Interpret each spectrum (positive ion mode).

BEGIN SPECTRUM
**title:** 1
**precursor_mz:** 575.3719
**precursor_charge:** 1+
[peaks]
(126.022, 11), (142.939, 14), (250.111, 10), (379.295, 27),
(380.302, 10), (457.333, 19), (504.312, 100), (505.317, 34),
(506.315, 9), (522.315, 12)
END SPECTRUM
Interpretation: Ion C29H55N2O7S+, likely [M+NH4]+ of C29H51NO7S; structure open. Elutes at 4.9 min.
Ranked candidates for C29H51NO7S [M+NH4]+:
  CC(CCCC(C)C1CCC2C3C(O)CC4CC(O)CCC4(C)C3CC(O)C12C)C(=O)NCCS(=O)(=O)O 0.47
  not listed 0.53
Peak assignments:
  504.312 = C29H46NO4S+ (H9NO3 lost)
  457.333 = C26H49O4S+ (C3H6N2O3 lost)
  250.111 = C10H20NO4S+
  126.022 = C2H8NO3S+

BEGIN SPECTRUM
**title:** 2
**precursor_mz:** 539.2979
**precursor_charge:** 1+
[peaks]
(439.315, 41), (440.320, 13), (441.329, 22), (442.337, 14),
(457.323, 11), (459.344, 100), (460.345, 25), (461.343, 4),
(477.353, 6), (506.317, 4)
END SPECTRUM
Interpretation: Level 3: related to the [M+Na]+ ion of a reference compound, CC(CCCC(C)(O)COS(=O)(=O)O)C1CCC2C3C(O)CC4CC(O)CCC4(C)C3CC(O)C12C, with -O (-15.9949 Da). (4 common, 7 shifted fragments) That gives C27H48O7S ([M+Na]+). Reads as one oxygen fewer (a deoxy form). Treat the relationship as a lead only. Elutes at 5.4 min.
Peak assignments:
  459.344 = C27H48NaO4+ (SO3 lost)
  457.323 = C27H46NaO4+ (H2O3S lost)
  441.329 = C27H46NaO3+ (H2O4S lost)

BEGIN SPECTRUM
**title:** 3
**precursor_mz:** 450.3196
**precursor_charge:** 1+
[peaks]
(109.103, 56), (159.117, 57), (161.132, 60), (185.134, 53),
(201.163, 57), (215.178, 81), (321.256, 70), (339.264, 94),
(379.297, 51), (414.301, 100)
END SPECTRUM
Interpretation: C26H43NO5, [M+H]+: glycodeoxycholic acid or an isomer (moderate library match). CC(CCC(=O)NCC(=O)O)C1CCC2C3CCC4CC(O)CCC4(C)C3CC(O)C12C. Elutes at 5.1 min.
Peak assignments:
  414.301 = C26H40NO3+ (2 H2O lost)
  339.264 = C24H35O+ (C2H9NO4 lost)
  321.256 = C24H33+ (C2H11NO5 lost)
  215.178 = C16H23+
  201.163 = C15H21+
  161.132 = C12H17+
  159.117 = C12H15+

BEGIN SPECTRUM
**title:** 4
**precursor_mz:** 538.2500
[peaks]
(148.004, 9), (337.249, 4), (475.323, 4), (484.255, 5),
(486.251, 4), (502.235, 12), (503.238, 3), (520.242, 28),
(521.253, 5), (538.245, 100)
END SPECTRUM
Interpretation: Unassigned. Elutes at 4.8 min.

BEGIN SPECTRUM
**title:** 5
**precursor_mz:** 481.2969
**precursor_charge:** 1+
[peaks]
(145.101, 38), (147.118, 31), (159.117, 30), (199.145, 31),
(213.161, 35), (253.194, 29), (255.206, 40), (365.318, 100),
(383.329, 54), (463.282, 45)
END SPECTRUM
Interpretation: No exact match. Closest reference: a known compound, CC(CCCC(C)(O)COS(=O)(=O)O)C1CCC2C3C(O)CC4CC(O)CCC4(C)C3CC(O)C12C ([M+H-2H2O]+ 497.2931), shifted by -15.9949 (-O). 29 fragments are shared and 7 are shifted. Ion formula C27H45O5S+. The link is tentative. Elutes at 5.4 min.
Peak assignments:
  463.282 = C27H43O4S+ (H2O lost)
  383.329 = C27H43O+ (H2O4S lost)
  253.194 = C19H25+
  213.161 = C16H21+
  199.145 = C15H19+
  159.117 = C12H15+
  147.118 = C8H19S+
  145.101 = C11H13+

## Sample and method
Source given for the study: animalia
Acquired on: maXis
Preparation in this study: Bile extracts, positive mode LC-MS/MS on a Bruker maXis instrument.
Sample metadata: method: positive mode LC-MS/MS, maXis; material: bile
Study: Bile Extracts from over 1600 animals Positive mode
Tags: Bile Acids, Animals, Bile Salts
